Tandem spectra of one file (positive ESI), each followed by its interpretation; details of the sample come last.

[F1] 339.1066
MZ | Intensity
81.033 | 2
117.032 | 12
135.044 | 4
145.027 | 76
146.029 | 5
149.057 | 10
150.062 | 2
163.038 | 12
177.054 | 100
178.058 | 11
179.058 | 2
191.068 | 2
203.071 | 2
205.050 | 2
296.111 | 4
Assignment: Composition C16H19O8+; not identified further. Likely class: Cinnamic acids and derivatives. Estimated probability 0.99. RT 3.3 min.
Peak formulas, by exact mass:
- 177.054 C10H9O3+
- 163.038 C9H7O3+
- 149.057 C9H9O2+
- 145.027 C9H5O2+
- 135.044 C8H7O2+
- 117.032 C8H5O+

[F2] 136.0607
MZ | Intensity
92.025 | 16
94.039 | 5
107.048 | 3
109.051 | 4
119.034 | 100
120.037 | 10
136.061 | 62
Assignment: Composition C5H6N5+; not identified further. Likely class: Imidazopyrimidines. Estimated probability 1.00. RT 0.3 min.
Peak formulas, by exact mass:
- 136.061 C5H6N5+ precursor
- 119.034 C5H3N4+ (loss of NH3)
- 109.051 C4H5N4+ (loss of HCN)
- 94.039 C4H4N3+ (loss of CH2N2)
- 92.025 C4H2N3+ (loss of CH4N2)

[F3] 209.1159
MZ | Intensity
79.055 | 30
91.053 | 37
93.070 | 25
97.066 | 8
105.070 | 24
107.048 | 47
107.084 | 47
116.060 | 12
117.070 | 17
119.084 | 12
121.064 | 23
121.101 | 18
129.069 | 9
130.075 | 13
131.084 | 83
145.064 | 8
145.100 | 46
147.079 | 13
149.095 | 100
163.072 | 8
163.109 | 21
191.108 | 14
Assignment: Composition C12H17O3+; not identified further. Estimated probability 1.00. RT 3.1 min.
Peak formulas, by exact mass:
- 163.109 C11H15O+ (loss of CH2O2)
- 149.095 C10H13O+ (loss of C2H4O2)
- 147.079 C10H11O+ (loss of C2H6O2)
- 145.100 C11H13+ (loss of CH2O2 + H2O)
- 145.064 C10H9O+ (loss of C2H8O2)
- 131.084 C10H11+ (loss of C2H6O3)
- 129.069 C10H9+ (loss of C2H8O3)
- 121.101 C9H13+ (loss of C3H4O3)
- 121.064 C8H9O+ (loss of C4H8O2)
- 119.084 C9H11+ (loss of C3H6O3)
- 117.070 C9H9+ (loss of C3H8O3)
- 107.084 C8H11+
- 107.048 C7H7O+
- 105.070 C8H9+
- 97.066 C6H9O+
- 93.070 C7H9+
- 91.053 C7H7+
- 79.055 C6H7+

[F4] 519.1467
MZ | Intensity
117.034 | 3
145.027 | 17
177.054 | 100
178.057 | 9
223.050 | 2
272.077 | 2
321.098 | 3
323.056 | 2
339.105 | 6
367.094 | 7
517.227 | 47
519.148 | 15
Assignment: Unassigned. RT 3.4 min.

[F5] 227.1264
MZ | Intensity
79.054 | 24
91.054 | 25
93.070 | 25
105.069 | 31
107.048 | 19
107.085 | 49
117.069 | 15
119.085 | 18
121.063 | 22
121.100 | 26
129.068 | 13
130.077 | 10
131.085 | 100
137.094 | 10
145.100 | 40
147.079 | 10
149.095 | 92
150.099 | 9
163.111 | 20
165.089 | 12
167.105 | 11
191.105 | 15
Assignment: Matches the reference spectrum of 12-hydroxyjasmonic acid. Formula C12H18O4, ion [M+H]+, structure O=C(O)CC1CCC(=O)C1CC=CCCO. Compound class: Lipids and lipid-like molecules > Fatty Acyls. RT 3.1 min.
Peak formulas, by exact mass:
- 191.105 C12H15O2+ (loss of 2 H2O)
- 167.105 C10H15O2+ (loss of C2H4O2)
- 165.089 C10H13O2+ (loss of C2H6O2)
- 163.111 C11H15O+ (loss of CH2O2 + H2O)
- 149.095 C10H13O+ (loss of C2H6O3)
- 147.079 C10H11O+ (loss of C2H8O3)
- 145.100 C11H13+ (loss of CH6O4)
- 137.094 C9H13O+ (loss of C3H6O3)
- 131.085 C10H11+ (loss of C2H8O4)
- 129.068 C10H9+ (loss of C2H10O4)
- 121.100 C9H13+
- 121.063 C8H9O+
- 119.085 C9H11+
- 117.069 C9H9+
- 107.085 C8H11+
- 107.048 C7H7O+
- 105.069 C8H9+
- 93.070 C7H9+
- 91.054 C7H7+
- 79.054 C6H7+

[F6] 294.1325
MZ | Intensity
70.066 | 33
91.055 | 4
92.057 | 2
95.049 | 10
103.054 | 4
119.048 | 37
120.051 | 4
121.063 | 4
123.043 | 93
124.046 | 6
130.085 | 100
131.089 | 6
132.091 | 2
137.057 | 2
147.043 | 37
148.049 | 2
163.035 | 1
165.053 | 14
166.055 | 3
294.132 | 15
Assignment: Composition C15H20NO5+; not identified further. Estimated probability 0.97. RT 1.1 min.
Peak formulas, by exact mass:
- 294.132 C15H20NO5+ precursor
- 165.053 C9H9O3+
- 147.043 C9H7O2+
- 130.085 C6H12NO2+
- 123.043 C7H7O2+
- 119.048 C8H7O+
- 95.049 C6H7O+
- 70.066 C4H8N+

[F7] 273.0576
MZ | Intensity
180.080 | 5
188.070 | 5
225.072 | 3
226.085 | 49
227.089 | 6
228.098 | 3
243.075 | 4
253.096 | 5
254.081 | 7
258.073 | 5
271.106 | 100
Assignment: No confident match or formula. RT 0.5 min.

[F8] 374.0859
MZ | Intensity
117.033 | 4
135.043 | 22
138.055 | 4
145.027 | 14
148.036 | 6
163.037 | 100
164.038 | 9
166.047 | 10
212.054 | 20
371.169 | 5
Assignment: C18H16NO8+; most likely C18H15NO8 as [M+H]+. No structure assigned. Estimated probability 0.92. RT 3.0 min.
Peak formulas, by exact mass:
- 212.054 C9H10NO5+
- 166.047 C8H8NO3+
- 163.037 C9H7O3+
- 145.027 C9H5O2+
- 138.055 C7H8NO2+
- 135.043 C8H7O2+
- 117.033 C8H5O+

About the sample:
Source given for the study: food metagenome
Instrument: maXis
Method: dilution 1x
Study: GFOP - subsets - Qemistree
Repository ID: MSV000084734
